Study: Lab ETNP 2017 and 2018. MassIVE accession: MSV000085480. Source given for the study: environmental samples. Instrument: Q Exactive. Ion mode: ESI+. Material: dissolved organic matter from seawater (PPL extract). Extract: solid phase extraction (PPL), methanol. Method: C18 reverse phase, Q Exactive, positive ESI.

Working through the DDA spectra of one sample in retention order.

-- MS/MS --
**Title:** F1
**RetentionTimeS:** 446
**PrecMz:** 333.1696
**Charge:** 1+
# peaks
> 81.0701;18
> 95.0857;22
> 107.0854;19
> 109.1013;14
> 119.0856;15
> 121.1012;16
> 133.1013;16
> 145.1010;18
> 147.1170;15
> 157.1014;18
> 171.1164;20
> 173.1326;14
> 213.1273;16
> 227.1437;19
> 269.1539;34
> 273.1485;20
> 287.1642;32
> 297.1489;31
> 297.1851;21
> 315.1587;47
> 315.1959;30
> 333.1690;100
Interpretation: Ion formula C19H25O5+; adduct and structure open.

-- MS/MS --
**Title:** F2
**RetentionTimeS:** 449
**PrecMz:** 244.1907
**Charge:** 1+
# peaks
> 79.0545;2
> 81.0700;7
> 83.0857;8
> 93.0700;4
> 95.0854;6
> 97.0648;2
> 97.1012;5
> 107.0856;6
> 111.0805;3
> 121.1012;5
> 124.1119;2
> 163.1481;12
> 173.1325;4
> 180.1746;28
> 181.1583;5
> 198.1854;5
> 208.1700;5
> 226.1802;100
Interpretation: C13H26NO3+; most likely C13H25NO3 as [M+H]+. No structure assigned. Class: Fatty Acyls.
Structure candidates for C13H25NO3 [M+H]+, most likely first: 13-amino-13-oxotridecanoic acid, NC(=O)CCCCCCCCCCCC(=O)O (in silico) (0.21) | other (0.79)

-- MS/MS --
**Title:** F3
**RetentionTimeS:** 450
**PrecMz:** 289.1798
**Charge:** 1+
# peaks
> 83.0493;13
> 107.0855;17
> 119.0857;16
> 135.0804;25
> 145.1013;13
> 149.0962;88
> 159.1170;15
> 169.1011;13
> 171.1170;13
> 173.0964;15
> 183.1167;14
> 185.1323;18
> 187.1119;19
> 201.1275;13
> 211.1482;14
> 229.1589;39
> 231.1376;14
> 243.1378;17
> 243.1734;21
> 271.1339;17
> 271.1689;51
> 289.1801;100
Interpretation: Fragments: 271.1689 C18H23O2+, 229.1589 C16H21O+, 187.1119 C13H15O+, 185.1323 C14H17+, 149.0962 C10H13O+, 135.0804 C9H11O+. Ion formula C18H25O3+; adduct and structure open.

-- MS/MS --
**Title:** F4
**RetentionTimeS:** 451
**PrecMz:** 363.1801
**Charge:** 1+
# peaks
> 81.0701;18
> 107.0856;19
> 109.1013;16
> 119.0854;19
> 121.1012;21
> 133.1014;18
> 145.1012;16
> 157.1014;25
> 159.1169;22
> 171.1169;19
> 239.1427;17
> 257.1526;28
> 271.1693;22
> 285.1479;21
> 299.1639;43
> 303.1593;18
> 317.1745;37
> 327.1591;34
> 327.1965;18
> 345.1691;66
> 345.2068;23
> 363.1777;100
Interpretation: Unassigned.

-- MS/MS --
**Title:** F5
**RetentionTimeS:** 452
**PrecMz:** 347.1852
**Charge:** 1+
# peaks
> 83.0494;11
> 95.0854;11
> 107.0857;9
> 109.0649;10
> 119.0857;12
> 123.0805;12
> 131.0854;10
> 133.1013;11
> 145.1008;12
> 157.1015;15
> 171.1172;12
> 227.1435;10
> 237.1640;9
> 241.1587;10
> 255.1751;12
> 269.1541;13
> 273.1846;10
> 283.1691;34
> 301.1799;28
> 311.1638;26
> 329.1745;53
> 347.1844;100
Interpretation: Fragment formulas: 329.1745 C20H25O4+, 311.1638 C20H23O3+, 301.1799 C19H25O3+, 283.1691 C19H23O2+, 269.1541 C18H21O2+, 157.1015 C12H13+. Ion formula C20H27O5+; adduct and structure open.

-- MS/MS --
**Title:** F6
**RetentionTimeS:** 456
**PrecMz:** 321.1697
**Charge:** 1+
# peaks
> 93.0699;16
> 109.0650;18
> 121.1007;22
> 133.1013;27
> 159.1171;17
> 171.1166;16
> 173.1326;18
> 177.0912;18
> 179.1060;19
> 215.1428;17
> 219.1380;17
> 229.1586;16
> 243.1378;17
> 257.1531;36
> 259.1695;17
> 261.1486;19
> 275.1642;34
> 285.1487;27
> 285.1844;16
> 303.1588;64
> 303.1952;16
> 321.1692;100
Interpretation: C18H25O5+; most likely C18H24O5 as [M+H]+. No structure assigned.

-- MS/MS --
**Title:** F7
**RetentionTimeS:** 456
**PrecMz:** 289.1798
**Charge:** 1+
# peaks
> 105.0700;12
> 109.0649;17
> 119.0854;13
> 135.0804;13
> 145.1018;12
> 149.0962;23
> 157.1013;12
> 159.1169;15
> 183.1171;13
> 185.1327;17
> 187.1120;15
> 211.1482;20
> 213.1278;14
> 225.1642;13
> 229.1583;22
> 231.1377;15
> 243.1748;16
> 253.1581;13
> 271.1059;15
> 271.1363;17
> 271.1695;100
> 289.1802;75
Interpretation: Ion formula C18H25O3+; adduct and structure open.

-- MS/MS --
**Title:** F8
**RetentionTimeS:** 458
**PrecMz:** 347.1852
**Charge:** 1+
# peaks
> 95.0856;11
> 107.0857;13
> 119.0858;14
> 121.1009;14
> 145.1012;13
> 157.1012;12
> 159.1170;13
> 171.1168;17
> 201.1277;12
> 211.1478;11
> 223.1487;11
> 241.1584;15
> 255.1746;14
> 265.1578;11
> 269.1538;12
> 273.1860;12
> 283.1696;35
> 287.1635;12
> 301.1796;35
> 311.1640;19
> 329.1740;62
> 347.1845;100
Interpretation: Ion formula C20H27O5+; adduct and structure open.

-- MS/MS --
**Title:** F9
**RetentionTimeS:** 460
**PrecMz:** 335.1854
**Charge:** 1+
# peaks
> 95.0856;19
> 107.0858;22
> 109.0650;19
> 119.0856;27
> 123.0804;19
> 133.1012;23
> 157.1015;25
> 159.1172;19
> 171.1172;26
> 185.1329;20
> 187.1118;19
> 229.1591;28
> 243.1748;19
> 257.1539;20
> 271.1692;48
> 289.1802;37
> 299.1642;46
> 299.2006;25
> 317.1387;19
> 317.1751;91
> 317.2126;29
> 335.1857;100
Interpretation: Ion formula C19H27O5+; adduct and structure open.

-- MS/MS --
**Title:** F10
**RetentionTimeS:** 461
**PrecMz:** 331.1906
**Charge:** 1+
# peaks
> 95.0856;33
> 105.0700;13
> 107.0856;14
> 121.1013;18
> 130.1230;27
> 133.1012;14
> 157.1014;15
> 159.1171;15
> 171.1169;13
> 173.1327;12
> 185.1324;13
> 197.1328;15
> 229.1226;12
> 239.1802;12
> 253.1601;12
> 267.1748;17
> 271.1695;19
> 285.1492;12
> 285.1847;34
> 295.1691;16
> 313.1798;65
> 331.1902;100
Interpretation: Ion formula C20H27O4+; adduct and structure open.

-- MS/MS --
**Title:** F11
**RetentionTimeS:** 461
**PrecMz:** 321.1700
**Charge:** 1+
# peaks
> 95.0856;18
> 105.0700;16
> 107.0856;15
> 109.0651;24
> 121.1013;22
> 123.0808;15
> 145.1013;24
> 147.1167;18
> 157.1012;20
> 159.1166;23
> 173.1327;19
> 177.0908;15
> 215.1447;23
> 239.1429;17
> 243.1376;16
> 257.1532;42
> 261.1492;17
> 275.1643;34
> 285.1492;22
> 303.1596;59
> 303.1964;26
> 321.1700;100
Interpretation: Fragments: 303.1596 C18H23O4+, 257.1532 C17H21O2+. Ion formula C18H25O5+; adduct and structure open.

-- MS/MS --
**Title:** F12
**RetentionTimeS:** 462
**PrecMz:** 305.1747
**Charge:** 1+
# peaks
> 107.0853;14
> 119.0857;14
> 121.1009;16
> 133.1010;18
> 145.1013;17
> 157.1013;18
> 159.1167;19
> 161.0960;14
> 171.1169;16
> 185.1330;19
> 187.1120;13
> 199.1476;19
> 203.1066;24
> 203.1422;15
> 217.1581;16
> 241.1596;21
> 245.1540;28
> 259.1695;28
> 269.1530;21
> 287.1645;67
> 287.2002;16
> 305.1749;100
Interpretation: Ion formula C18H25O4+; adduct and structure open.
Structure candidates for C18H24O4 [M+H]+, most likely first: C=C1CCC(C2CC(=O)OC2=O)C(=O)CCC2C1CC2(C)C (0.07) | CC(C=CC1(O)C(C)=C(C2CC2)C(=O)CC1(C)C)=CC(=O)O (0.04) | other (0.89)

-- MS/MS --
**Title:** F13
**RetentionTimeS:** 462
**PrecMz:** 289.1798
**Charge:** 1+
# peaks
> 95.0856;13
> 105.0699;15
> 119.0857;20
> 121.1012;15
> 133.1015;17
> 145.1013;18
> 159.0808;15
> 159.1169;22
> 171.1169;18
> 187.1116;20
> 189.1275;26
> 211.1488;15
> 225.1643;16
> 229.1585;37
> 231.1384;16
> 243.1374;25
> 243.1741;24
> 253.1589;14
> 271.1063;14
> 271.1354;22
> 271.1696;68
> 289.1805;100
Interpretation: Assigned ions: 271.1696 C18H23O2+, 229.1585 C16H21O+. Ion formula C18H25O3+; adduct and structure open.

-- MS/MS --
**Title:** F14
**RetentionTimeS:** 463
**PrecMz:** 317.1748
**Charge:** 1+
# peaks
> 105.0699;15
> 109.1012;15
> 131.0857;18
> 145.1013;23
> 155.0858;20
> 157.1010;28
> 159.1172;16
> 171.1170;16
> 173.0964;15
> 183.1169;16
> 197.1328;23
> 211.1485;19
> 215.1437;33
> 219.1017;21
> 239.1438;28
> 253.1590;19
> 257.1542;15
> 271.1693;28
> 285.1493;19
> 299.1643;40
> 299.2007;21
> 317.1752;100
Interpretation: Assigned ions: 299.1643 C19H23O3+, 215.1437 C15H19O+. Ion formula C19H25O4+; adduct and structure open.

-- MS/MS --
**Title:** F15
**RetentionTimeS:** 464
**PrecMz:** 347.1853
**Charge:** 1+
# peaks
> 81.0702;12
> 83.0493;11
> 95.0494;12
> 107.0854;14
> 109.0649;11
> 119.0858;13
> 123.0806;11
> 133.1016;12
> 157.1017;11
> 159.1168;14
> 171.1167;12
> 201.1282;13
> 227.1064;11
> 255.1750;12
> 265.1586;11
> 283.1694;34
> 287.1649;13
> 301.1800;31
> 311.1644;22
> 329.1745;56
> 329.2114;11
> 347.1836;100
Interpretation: Ion formula C20H27O5+; adduct and structure open.

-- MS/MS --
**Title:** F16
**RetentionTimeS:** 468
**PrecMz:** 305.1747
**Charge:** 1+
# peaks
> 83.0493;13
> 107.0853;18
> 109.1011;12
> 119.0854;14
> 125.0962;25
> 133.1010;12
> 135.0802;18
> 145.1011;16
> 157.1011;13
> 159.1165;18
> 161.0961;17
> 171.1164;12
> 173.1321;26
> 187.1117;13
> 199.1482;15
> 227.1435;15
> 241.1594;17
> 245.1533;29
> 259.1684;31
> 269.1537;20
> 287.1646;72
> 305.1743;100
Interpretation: Fragments: 287.1646 C18H23O3+, 259.1684 C17H23O2+, 245.1533 C16H21O2+. Ion formula C18H25O4+; adduct and structure open.

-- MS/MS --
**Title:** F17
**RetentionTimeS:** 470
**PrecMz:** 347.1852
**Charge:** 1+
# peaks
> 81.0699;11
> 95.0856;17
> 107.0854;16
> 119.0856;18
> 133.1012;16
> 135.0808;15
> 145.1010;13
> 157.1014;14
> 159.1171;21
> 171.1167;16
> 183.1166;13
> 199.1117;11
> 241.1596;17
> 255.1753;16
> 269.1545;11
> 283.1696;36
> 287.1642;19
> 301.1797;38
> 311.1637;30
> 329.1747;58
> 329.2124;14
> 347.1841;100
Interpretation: Main product ions: 329.1747 C20H25O4+, 301.1797 C19H25O3+. Ion formula C20H27O5+; adduct and structure open.

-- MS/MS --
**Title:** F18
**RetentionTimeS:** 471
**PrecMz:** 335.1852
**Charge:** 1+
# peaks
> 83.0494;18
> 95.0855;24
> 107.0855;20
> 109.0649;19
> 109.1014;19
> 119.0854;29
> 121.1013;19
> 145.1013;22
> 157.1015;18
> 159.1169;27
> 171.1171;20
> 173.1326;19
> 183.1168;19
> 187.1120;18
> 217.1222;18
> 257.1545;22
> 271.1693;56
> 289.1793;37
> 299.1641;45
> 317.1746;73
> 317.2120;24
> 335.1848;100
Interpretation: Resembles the [M+H]+ spectrum of Burrodin (C=C1C(=O)OC2CC(C)C3C(O)CC(=O)C3(C)CC12, m/z 265.1434); the precursor differs by +C4H6O. (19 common, 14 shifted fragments) Formula C19H26O5, [M+H]+. The link is tentative.

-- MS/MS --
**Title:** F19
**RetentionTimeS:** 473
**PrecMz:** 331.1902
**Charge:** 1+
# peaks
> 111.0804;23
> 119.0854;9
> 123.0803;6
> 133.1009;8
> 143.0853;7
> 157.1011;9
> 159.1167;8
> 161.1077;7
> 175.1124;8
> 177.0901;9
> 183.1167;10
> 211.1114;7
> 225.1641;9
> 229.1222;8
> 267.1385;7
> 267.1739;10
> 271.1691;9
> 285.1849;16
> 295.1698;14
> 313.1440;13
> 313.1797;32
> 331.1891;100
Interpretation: Peaks explained: 313.1797 C20H25O3+, 295.1698 C20H23O2+, 285.1849 C19H25O2+, 267.1739 C19H23O+, 183.1167 C14H15+, 111.0804 C7H11O+. Ion formula C20H27O4+; adduct and structure open.

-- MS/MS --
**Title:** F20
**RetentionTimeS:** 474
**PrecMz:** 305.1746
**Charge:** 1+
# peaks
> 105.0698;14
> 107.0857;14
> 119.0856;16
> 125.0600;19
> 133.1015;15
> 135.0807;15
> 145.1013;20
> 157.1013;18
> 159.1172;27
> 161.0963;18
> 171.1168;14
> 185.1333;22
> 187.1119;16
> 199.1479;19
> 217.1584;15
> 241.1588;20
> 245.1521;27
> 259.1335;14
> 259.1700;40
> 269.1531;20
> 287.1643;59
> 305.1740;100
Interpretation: Ion formula C18H25O4+; adduct and structure open.

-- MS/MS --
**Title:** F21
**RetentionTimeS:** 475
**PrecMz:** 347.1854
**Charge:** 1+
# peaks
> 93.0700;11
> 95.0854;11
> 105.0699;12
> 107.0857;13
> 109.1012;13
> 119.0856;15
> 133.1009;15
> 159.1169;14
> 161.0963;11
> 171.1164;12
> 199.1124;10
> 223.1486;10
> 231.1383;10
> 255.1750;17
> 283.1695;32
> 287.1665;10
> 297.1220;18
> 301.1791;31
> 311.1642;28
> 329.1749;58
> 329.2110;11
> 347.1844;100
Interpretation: Peaks explained: 329.1749 C20H25O4+, 283.1695 C19H23O2+. Ion formula C20H27O5+; adduct and structure open.

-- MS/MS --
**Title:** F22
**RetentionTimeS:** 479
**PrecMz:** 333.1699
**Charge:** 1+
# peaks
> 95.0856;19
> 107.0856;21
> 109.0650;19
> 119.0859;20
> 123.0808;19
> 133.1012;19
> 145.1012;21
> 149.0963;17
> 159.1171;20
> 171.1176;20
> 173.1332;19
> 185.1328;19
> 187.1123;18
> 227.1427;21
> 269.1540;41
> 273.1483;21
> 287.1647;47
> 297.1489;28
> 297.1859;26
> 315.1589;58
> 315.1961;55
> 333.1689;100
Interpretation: Ion formula C19H25O5+; adduct and structure open.

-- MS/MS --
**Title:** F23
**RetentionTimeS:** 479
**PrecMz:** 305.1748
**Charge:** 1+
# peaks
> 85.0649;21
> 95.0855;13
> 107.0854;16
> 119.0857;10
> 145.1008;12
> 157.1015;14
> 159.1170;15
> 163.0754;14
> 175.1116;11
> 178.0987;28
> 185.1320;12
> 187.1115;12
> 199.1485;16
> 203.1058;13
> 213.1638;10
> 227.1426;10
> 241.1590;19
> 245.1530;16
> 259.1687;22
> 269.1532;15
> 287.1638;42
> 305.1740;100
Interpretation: Ion formula C18H25O4+; adduct and structure open.

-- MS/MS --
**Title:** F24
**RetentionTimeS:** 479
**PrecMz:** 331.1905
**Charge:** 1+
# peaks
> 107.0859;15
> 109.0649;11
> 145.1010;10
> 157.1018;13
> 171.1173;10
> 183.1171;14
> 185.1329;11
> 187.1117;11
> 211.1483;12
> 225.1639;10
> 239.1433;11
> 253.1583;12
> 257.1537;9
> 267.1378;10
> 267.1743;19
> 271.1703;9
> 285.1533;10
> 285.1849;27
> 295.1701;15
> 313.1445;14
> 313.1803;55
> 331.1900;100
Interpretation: Ion formula C20H27O4+; adduct and structure open.

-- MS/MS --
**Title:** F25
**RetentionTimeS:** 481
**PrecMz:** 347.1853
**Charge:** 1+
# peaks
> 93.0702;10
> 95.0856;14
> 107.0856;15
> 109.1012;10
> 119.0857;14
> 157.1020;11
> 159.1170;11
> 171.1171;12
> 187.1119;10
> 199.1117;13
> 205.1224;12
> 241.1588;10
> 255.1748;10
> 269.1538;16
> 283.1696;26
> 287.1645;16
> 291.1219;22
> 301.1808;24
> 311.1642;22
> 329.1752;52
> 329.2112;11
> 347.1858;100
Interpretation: Fragments: 329.1752 C20H25O4+, 311.1642 C20H23O3+, 301.1808 C19H25O3+, 283.1696 C19H23O2+. Ion formula C20H27O5+; adduct and structure open.
